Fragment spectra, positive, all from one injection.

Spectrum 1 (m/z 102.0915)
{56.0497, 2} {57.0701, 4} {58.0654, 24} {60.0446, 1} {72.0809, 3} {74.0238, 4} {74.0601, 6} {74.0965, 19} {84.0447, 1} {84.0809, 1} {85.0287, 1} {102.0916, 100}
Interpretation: The ion is C5H12NO+. RT 744 s.
Peak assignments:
  102.0916 = precursor
  84.0809 = C5H10N+ (H2O lost)
  74.0965 = C4H12N+ (CO lost)
  74.0601 = C3H8NO+ (C2H4 lost)
  72.0809 = C4H10N+ (CH2O lost)
  58.0654 = C3H8N+ (C2H4O lost)
  57.0701 = C4H9+ (CH3NO lost)
  56.0497 = C3H6N+ (C2H6O lost)

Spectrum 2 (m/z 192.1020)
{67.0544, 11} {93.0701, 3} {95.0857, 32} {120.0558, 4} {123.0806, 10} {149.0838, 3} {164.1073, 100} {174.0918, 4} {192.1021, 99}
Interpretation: The ion is C11H14NO2+. RT 744 s.
Peak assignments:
  192.1021 = precursor
  174.0918 = C11H12NO+ (H2O lost)
  164.1073 = C10H14NO+ (CO lost)
  123.0806 = C8H11O+ (C3H3NO lost)
  95.0857 = C7H11+ (C4H3NO2 lost)
  67.0544 = C5H7+

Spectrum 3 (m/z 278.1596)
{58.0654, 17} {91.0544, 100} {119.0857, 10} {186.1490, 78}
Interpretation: Tentative composition C12H24NO6+. Another ion of the same compound would help confirm this. RT 745 s.
Peak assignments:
  186.1490 = C10H20NO2+ (C2H4O4 lost)
  119.0857 = C9H11+
  91.0544 = C7H7+
  58.0654 = C3H8N+

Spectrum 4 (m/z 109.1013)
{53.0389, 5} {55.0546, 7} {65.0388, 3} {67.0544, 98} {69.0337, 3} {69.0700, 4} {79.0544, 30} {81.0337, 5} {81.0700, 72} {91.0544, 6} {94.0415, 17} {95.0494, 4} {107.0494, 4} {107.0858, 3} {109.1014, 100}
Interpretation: The ion is C8H13+. RT 747 s.
Peak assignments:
  109.1014 = precursor
  81.0700 = C6H9+ (C2H4 lost)
  79.0544 = C6H7+ (C2H6 lost)
  67.0544 = C5H7+ (C3H6 lost)
  55.0546 = C4H7+ (C4H6 lost)
  53.0389 = C4H5+ (C4H8 lost)

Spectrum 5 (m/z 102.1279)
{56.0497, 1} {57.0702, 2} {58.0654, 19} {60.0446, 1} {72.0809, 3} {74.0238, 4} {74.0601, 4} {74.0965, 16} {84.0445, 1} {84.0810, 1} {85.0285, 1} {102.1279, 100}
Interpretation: C6H16N+; most likely C6H15N as [M+H]+. No structure assigned. Class: Organonitrogen compounds. RT 748 s.
Peak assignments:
  102.1279 = precursor
  74.0965 = C4H12N+ (C2H4 lost)
  72.0809 = C4H10N+ (C2H6 lost)
  58.0654 = C3H8N+ (C3H8 lost)
  57.0702 = C4H9+ (C2H7N lost)
Possible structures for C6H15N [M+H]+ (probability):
  Triethylamine, CCN(CC)CC: 56%
  hexylamine, CCCCCCN: 4%
  none of these: 40%

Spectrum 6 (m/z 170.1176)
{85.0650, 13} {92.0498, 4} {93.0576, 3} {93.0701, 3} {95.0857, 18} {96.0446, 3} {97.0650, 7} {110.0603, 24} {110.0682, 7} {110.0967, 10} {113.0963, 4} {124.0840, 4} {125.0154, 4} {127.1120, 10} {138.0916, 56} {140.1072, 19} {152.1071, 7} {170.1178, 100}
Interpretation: The ion is C9H16NO2+. RT 748 s.
Peak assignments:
  170.1178 = precursor
  152.1071 = C9H14NO+ (H2O lost)
  140.1072 = C8H14NO+ (CH2O lost)
  138.0916 = C8H12NO+ (CH4O lost)
  127.1120 = C8H15O+ (HNCO lost)
  113.0963 = C7H13O+ (C2H3NO lost)
  110.0967 = C7H12N+ (C2H4O2 lost)
  110.0603 = C6H8NO+ (C3H8O lost)
  97.0650 = C6H9O+ (C3H7NO lost)
  96.0446 = C5H6NO+ (C4H10O lost)
  95.0857 = C7H11+ (C2H5NO2 lost)
  93.0701 = C7H9+ (C2H7NO2 lost)
  92.0498 = C6H6N+ (C3H10O2 lost)
  85.0650 = C5H9O+ (C4H7NO lost)

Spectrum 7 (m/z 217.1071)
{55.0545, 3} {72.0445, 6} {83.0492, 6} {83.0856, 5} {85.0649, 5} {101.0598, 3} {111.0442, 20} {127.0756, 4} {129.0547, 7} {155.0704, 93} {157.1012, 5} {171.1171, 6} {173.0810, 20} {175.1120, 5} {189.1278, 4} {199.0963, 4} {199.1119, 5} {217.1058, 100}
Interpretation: No annotation. RT 750 s.

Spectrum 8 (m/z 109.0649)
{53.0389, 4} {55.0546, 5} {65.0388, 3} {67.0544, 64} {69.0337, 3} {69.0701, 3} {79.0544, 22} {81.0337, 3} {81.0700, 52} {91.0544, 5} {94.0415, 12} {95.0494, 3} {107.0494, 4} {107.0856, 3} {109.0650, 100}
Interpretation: The ion is C7H9O+. RT 750 s.
Peak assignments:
  109.0650 = precursor
  95.0494 = C6H7O+ (CH2 lost)
  94.0415 = C6H6O+•
  91.0544 = C7H7+ (H2O lost)
  81.0700 = C6H9+ (CO lost)
  81.0337 = C5H5O+ (C2H4 lost)
  79.0544 = C6H7+ (CH2O lost)
  69.0337 = C4H5O+ (C3H4 lost)
  67.0544 = C5H7+ (C2H2O lost)
  65.0388 = C5H5+ (C2H4O lost)
  55.0546 = C4H7+ (C3H2O lost)
  53.0389 = C4H5+ (C3H4O lost)

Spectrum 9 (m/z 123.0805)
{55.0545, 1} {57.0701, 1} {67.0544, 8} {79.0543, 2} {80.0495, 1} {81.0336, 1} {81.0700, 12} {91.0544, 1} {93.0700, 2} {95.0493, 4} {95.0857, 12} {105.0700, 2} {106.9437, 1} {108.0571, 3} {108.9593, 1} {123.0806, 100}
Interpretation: The ion is C8H11O+. Class: Phenols. RT 751 s.
Peak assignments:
  123.0806 = precursor
  108.0571 = C7H8O+•
  105.0700 = C8H9+ (H2O lost)
  95.0857 = C7H11+ (CO lost)
  95.0493 = C6H7O+ (C2H4 lost)
  93.0700 = C7H9+ (CH2O lost)
  91.0544 = C7H7+ (CH4O lost)
  81.0700 = C6H9+ (C2H2O lost)
  81.0336 = C5H5O+ (C3H6 lost)
  79.0543 = C6H7+ (C2H4O lost)
  67.0544 = C5H7+ (C3H4O lost)
  57.0701 = C4H9+ (C4H2O lost)
  55.0545 = C4H7+ (C4H4O lost)

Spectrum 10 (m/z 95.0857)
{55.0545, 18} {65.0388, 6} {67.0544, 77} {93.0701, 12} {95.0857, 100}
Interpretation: The ion is C7H11+. RT 754 s.
Peak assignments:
  95.0857 = precursor
  67.0544 = C5H7+ (C2H4 lost)
  65.0388 = C5H5+ (C2H6 lost)
  55.0545 = C4H7+ (C3H4 lost)

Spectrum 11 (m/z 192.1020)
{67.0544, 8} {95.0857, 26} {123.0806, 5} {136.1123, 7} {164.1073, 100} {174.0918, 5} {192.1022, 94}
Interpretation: The ion is C11H14NO2+. RT 755 s.
Peak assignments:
  192.1022 = precursor
  174.0918 = C11H12NO+ (H2O lost)
  164.1073 = C10H14NO+ (CO lost)
  136.1123 = C9H14N+ (C2O2 lost)
  123.0806 = C8H11O+ (C3H3NO lost)
  95.0857 = C7H11+ (C4H3NO2 lost)
  67.0544 = C5H7+

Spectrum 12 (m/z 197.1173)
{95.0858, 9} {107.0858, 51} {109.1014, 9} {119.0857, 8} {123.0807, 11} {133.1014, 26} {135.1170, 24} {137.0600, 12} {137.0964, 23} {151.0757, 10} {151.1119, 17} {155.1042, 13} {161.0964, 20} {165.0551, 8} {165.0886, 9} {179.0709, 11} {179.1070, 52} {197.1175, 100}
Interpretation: Tentative: Loliolide (C11H16O3, [M+H]+), CC1(C)CC(O)CC2(C)OC(=O)C=C12, or a close isomer. Belongs to Organoheterocyclic compounds > Benzofurans. RT 757 s.
Peak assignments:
  197.1175 = precursor
  179.1070 = C11H15O2+ (H2O lost)
  161.0964 = C11H13O+ (2 H2O lost)
  151.1119 = C10H15O+ (CH2O2 lost)
  151.0757 = C9H11O2+ (C2H6O lost)
  137.0964 = C9H13O+ (C2H4O2 lost)
  137.0600 = C8H9O2+ (C3H8O lost)
  135.1170 = C10H15+ (CH2O3 lost)
  133.1014 = C10H13+ (CH2O2 + H2O lost)
  123.0807 = C8H11O+ (C3H6O2 lost)
  119.0857 = C9H11+ (C2H6O3 lost)
  109.1014 = C8H13+ (C3H4O3 lost)
  107.0858 = C8H11+ (C3H6O3 lost)
  95.0858 = C7H11+

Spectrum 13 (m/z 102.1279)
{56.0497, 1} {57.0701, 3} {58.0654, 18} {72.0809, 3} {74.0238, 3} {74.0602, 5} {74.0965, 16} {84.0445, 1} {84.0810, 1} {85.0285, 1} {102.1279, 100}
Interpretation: C6H16N+; most likely C6H15N as [M+H]+. No structure assigned. Class: Organonitrogen compounds. RT 759 s.
Peak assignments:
  102.1279 = precursor
  74.0965 = C4H12N+ (C2H4 lost)
  72.0809 = C4H10N+ (C2H6 lost)
  58.0654 = C3H8N+ (C3H8 lost)
  57.0701 = C4H9+ (C2H7N lost)
Possible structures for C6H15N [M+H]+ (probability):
  Triethylamine, CCN(CC)CC: 56%
  hexylamine, CCCCCCN: 4%
  none of these: 40%

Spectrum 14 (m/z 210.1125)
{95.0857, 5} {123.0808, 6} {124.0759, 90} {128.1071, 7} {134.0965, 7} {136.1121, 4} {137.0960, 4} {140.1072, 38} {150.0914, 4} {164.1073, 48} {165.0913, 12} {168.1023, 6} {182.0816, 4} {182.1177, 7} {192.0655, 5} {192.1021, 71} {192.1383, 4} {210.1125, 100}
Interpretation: C11H16NO3+; most likely C11H15NO3 as [M+H]+. No structure assigned. RT 759 s.
Peak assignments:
  210.1125 = precursor
  192.1021 = C11H14NO2+ (H2O lost)
  182.1177 = C10H16NO2+ (CO lost)
  182.0816 = C9H12NO3+ (C2H4 lost)
  168.1023 = C9H14NO2+ (C2H2O lost)
  165.0913 = C10H13O2+ (CH3NO lost)
  164.1073 = C10H14NO+ (CH2O2 lost)
  150.0914 = C9H12NO+ (C2H4O2 lost)
  140.1072 = C8H14NO+ (C3H2O2 lost)
  136.1121 = C9H14N+ (C2H2O3 lost)
  134.0965 = C9H12N+ (C2H4O3 lost)
  128.1071 = C7H14NO+ (C4H2O2 lost)
  124.0759 = C7H10NO+ (C4H6O2 lost)
  123.0808 = C8H11O+ (C3H5NO2 lost)
  95.0857 = C7H11+

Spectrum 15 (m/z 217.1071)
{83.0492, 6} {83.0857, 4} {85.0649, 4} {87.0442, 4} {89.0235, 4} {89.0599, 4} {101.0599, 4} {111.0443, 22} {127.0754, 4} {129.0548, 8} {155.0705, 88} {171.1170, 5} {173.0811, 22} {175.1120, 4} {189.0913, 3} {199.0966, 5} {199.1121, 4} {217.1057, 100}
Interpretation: Unknown. RT 760 s.

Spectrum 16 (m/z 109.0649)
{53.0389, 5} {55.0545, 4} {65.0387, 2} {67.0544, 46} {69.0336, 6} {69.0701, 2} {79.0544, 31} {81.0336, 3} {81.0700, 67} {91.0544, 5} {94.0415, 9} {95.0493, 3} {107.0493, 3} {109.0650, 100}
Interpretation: The ion is C7H9O+. RT 761 s.
Peak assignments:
  109.0650 = precursor
  95.0493 = C6H7O+ (CH2 lost)
  94.0415 = C6H6O+•
  91.0544 = C7H7+ (H2O lost)
  81.0700 = C6H9+ (CO lost)
  81.0336 = C5H5O+ (C2H4 lost)
  79.0544 = C6H7+ (CH2O lost)
  69.0336 = C4H5O+ (C3H4 lost)
  67.0544 = C5H7+ (C2H2O lost)
  55.0545 = C4H7+ (C3H2O lost)
  53.0389 = C4H5+ (C3H4O lost)

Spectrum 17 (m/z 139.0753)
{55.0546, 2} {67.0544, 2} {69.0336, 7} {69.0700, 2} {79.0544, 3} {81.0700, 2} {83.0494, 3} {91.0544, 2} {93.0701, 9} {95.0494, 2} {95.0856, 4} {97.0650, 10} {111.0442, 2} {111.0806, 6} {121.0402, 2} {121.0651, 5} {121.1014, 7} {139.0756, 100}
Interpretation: C8H11O2+; most likely C8H10O2 as [M+H]+. No structure assigned. RT 762 s.
Peak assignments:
  139.0756 = precursor
  121.0651 = C8H9O+ (H2O lost)
  111.0806 = C7H11O+ (CO lost)
  111.0442 = C6H7O2+ (C2H4 lost)
  97.0650 = C6H9O+ (C2H2O lost)
  95.0856 = C7H11+ (CO2 lost)
  95.0494 = C6H7O+ (C2H4O lost)
  93.0701 = C7H9+ (CH2O2 lost)
  91.0544 = C7H7+ (CH4O2 lost)
  83.0494 = C5H7O+ (C3H4O lost)
  81.0700 = C6H9+ (C2H2O2 lost)
  79.0544 = C6H7+ (C2H4O2 lost)
  69.0700 = C5H9+ (C3H2O2 lost)
  69.0336 = C4H5O+ (C4H6O lost)
  67.0544 = C5H7+ (C3H4O2 lost)
  55.0546 = C4H7+ (C4H4O2 lost)

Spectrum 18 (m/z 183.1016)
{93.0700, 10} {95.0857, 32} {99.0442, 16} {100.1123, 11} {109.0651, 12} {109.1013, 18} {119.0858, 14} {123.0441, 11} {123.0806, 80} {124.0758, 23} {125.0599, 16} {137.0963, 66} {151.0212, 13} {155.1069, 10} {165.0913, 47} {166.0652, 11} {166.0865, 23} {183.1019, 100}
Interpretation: C10H15O3+; most likely C10H14O3 as [M+H]+. No structure assigned. RT 762 s.
Peak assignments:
  183.1019 = precursor
  165.0913 = C10H13O2+ (H2O lost)
  155.1069 = C9H15O2+ (CO lost)
  137.0963 = C9H13O+ (CH2O2 lost)
  125.0599 = C7H9O2+ (C3H6O lost)
  123.0806 = C8H11O+ (C2H4O2 lost)
  123.0441 = C7H7O2+ (C3H8O lost)
  119.0858 = C9H11+ (CH2O2 + H2O lost)
  109.1013 = C8H13+ (C2H2O3 lost)
  109.0651 = C7H9O+ (C3H6O2 lost)
  99.0442 = C5H7O2+ (C5H8O lost)
  95.0857 = C7H11+ (C3H4O3 lost)
  93.0700 = C7H9+ (C3H6O3 lost)

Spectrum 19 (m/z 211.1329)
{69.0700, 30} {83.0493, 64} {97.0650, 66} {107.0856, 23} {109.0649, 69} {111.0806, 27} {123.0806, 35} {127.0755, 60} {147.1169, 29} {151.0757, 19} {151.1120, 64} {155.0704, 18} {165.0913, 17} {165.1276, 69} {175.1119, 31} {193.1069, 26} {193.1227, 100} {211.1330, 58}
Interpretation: C12H19O3+; most likely C12H18O3 as [M+H]+. No structure assigned. RT 763 s.
Peak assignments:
  211.1330 = precursor
  193.1227 = C12H17O2+ (H2O lost)
  175.1119 = C12H15O+ (2 H2O lost)
  165.1276 = C11H17O+ (CH2O2 lost)
  165.0913 = C10H13O2+ (C2H6O lost)
  155.0704 = C8H11O3+ (C4H8 lost)
  151.1120 = C10H15O+ (C2H4O2 lost)
  151.0757 = C9H11O2+ (C3H8O lost)
  147.1169 = C11H15+ (CH2O2 + H2O lost)
  127.0755 = C7H11O2+ (C5H8O lost)
  123.0806 = C8H11O+ (C4H8O2 lost)
  111.0806 = C7H11O+
  109.0649 = C7H9O+
  107.0856 = C8H11+
  97.0650 = C6H9O+
  83.0493 = C5H7O+
  69.0700 = C5H9+

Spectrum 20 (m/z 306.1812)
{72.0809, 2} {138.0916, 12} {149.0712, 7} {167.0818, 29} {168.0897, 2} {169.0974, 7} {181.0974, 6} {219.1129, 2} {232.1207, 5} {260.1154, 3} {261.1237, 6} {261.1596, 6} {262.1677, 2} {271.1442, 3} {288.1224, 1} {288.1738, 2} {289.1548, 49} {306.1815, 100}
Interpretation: Tentative composition C16H24N3O3+. RT 763 s.
Peak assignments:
  306.1815 = precursor
  289.1548 = C16H21N2O3+ (NH3 lost)
  271.1442 = C16H19N2O2+ (H2O + NH3 lost)
  261.1596 = C15H21N2O2+ (CH3NO lost)
  261.1237 = C14H17N2O3+ (C2H7N lost)
  181.0974 = C9H13N2O2+
  169.0974 = C8H13N2O2+
  167.0818 = C8H11N2O2+
  149.0712 = C8H9N2O+
  138.0916 = C8H12NO+
  72.0809 = C4H10N+

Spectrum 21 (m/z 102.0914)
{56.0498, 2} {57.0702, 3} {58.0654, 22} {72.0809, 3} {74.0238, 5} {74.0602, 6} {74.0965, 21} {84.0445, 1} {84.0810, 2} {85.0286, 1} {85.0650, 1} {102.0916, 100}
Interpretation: The ion is C5H12NO+. RT 765 s.
Peak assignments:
  102.0916 = precursor
  84.0810 = C5H10N+ (H2O lost)
  74.0965 = C4H12N+ (CO lost)
  74.0602 = C3H8NO+ (C2H4 lost)
  72.0809 = C4H10N+ (CH2O lost)
  58.0654 = C3H8N+ (C2H4O lost)
  57.0702 = C4H9+ (CH3NO lost)
  56.0498 = C3H6N+ (C2H6O lost)

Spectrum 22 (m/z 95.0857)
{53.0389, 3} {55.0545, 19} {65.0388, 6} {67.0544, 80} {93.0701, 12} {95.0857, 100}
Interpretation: The ion is C7H11+. RT 766 s.
Peak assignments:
  95.0857 = precursor
  67.0544 = C5H7+ (C2H4 lost)
  65.0388 = C5H5+ (C2H6 lost)
  55.0545 = C4H7+ (C3H4 lost)

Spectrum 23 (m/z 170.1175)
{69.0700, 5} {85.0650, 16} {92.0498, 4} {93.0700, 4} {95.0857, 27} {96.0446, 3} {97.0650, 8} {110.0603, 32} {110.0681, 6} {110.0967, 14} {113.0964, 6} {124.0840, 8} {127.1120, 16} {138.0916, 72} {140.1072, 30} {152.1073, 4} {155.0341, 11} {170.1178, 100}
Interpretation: The ion is C9H16NO2+. RT 767 s.
Peak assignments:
  170.1178 = precursor
  152.1073 = C9H14NO+ (H2O lost)
  140.1072 = C8H14NO+ (CH2O lost)
  138.0916 = C8H12NO+ (CH4O lost)
  127.1120 = C8H15O+ (HNCO lost)
  113.0964 = C7H13O+ (C2H3NO lost)
  110.0967 = C7H12N+ (C2H4O2 lost)
  110.0603 = C6H8NO+ (C3H8O lost)
  97.0650 = C6H9O+ (C3H7NO lost)
  96.0446 = C5H6NO+ (C4H10O lost)
  95.0857 = C7H11+ (C2H5NO2 lost)
  93.0700 = C7H9+ (C2H7NO2 lost)
  92.0498 = C6H6N+ (C3H10O2 lost)
  85.0650 = C5H9O+ (C4H7NO lost)
  69.0700 = C5H9+

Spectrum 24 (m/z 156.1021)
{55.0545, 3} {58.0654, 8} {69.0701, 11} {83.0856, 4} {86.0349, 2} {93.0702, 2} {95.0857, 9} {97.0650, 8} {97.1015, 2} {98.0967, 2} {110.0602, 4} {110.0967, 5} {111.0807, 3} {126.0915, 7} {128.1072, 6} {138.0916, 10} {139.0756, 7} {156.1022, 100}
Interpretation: The ion is C8H14NO2+. RT 767 s.
Peak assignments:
  156.1022 = precursor
  139.0756 = C8H11O2+ (NH3 lost)
  138.0916 = C8H12NO+ (H2O lost)
  128.1072 = C7H14NO+ (CO lost)
  126.0915 = C7H12NO+ (CH2O lost)
  111.0807 = C7H11O+ (CH3NO lost)
  110.0967 = C7H12N+ (CH2O2 lost)
  110.0602 = C6H8NO+ (C2H6O lost)
  98.0967 = C6H12N+ (C2H2O2 lost)
  97.1015 = C7H13+ (CHNO2 lost)
  97.0650 = C6H9O+ (C2H5NO lost)
  95.0857 = C7H11+ (CH3NO2 lost)
  93.0702 = C7H9+ (CH5NO2 lost)
  83.0856 = C6H11+ (C2H3NO2 lost)
  69.0701 = C5H9+ (C3H5NO2 lost)
  58.0654 = C3H8N+ (C5H6O2 lost)
  55.0545 = C4H7+

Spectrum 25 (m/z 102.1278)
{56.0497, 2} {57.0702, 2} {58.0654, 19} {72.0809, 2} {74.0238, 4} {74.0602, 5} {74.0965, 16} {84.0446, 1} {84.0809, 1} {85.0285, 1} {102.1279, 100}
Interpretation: C6H16N+; most likely C6H15N as [M+H]+. No structure assigned. Class: Organonitrogen compounds. RT 770 s.
Peak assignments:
  102.1279 = precursor
  74.0965 = C4H12N+ (C2H4 lost)
  72.0809 = C4H10N+ (C2H6 lost)
  58.0654 = C3H8N+ (C3H8 lost)
  57.0702 = C4H9+ (C2H7N lost)
Possible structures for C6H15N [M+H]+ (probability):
  Triethylamine, CCN(CC)CC: 56%
  hexylamine, CCCCCCN: 4%
  none of these: 40%

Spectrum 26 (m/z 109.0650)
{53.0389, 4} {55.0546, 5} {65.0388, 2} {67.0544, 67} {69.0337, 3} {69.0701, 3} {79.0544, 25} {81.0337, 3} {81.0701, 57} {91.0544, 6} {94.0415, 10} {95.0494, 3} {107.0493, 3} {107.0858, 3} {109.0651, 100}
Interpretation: The ion is C7H9O+. RT 772 s.
Peak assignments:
  109.0651 = precursor
  95.0494 = C6H7O+ (CH2 lost)
  94.0415 = C6H6O+•
  91.0544 = C7H7+ (H2O lost)
  81.0701 = C6H9+ (CO lost)
  81.0337 = C5H5O+ (C2H4 lost)
  79.0544 = C6H7+ (CH2O lost)
  69.0337 = C4H5O+ (C3H4 lost)
  67.0544 = C5H7+ (C2H2O lost)
  55.0546 = C4H7+ (C3H2O lost)
  53.0389 = C4H5+ (C3H4O lost)

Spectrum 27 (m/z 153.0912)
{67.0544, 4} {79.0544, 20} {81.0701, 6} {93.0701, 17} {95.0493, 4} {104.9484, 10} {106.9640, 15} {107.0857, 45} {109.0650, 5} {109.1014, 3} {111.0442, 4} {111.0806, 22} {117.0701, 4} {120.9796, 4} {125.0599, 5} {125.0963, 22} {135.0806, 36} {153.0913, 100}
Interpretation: The ion is C9H13O2+. RT 773 s.
Peak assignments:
  153.0913 = precursor
  135.0806 = C9H11O+ (H2O lost)
  125.0963 = C8H13O+ (CO lost)
  125.0599 = C7H9O2+ (C2H4 lost)
  117.0701 = C9H9+ (2 H2O lost)
  111.0806 = C7H11O+ (C2H2O lost)
  111.0442 = C6H7O2+ (C3H6 lost)
  109.1014 = C8H13+ (CO2 lost)
  109.0650 = C7H9O+ (C2H4O lost)
  107.0857 = C8H11+ (CH2O2 lost)
  95.0493 = C6H7O+ (C3H6O lost)
  93.0701 = C7H9+ (C2H4O2 lost)
  81.0701 = C6H9+ (C3H4O2 lost)
  79.0544 = C6H7+ (C3H6O2 lost)
  67.0544 = C5H7+ (C4H6O2 lost)

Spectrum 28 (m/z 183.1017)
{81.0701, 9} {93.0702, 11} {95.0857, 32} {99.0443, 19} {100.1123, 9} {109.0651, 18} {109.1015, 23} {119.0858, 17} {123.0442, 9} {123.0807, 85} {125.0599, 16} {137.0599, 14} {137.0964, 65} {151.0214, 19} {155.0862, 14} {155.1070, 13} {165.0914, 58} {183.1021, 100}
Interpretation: The ion is C10H15O3+. RT 773 s.
Peak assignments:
  183.1021 = precursor
  165.0914 = C10H13O2+ (H2O lost)
  155.1070 = C9H15O2+ (CO lost)
  137.0964 = C9H13O+ (CH2O2 lost)
  137.0599 = C8H9O2+ (C2H6O lost)
  125.0599 = C7H9O2+ (C3H6O lost)
  123.0807 = C8H11O+ (C2H4O2 lost)
  123.0442 = C7H7O2+ (C3H8O lost)
  119.0858 = C9H11+ (CH2O2 + H2O lost)
  109.1015 = C8H13+ (C2H2O3 lost)
  109.0651 = C7H9O+ (C3H6O2 lost)
  99.0443 = C5H7O2+ (C5H8O lost)
  95.0857 = C7H11+ (C3H4O3 lost)
  93.0702 = C7H9+ (C3H6O3 lost)
  81.0701 = C6H9+

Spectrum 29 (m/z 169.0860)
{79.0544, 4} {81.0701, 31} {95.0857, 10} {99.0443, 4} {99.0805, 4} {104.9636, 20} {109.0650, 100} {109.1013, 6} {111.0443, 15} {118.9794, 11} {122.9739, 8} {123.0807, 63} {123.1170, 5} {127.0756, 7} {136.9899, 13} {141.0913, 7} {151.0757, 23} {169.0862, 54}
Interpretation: The ion is C9H13O3+. RT 776 s.
Peak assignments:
  169.0862 = precursor
  151.0757 = C9H11O2+ (H2O lost)
  141.0913 = C8H13O2+ (CO lost)
  127.0756 = C7H11O2+ (C2H2O lost)
  123.0807 = C8H11O+ (CH2O2 lost)
  111.0443 = C6H7O2+ (C3H6O lost)
  109.0650 = C7H9O+ (C2H4O2 lost)
  99.0443 = C5H7O2+ (C4H6O lost)
  95.0857 = C7H11+ (C2H2O3 lost)
  81.0701 = C6H9+ (C3H4O3 lost)
  79.0544 = C6H7+ (C3H6O3 lost)
Possible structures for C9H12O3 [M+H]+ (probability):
  3-methyl-2-(3-oxobutyl)-2H-furan-5-one, CC(=O)CCC1OC(=O)C=C1C: 18%
  Epoxyoxophorone, CC1(C)CC(=O)C2OC2(C)C1=O: 4%
  2-(3-oxobutyl)cyclopentane-1,3-dione, CC(=O)CCC1C(=O)CCC1=O: 3%
  CC(=O)CCC1=C(C)COC1=O (in silico): 3%
  none of these: 72%

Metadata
MS platform: Q Exactive HF
Study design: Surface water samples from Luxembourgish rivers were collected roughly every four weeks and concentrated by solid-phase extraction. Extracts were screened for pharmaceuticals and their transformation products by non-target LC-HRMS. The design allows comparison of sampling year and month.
Material: river surface water
Method: LC-HRMS Q Exactive HF, positive mode
Extract: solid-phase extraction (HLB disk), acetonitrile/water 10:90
Setting: river, Luxembourg monitoring
Study: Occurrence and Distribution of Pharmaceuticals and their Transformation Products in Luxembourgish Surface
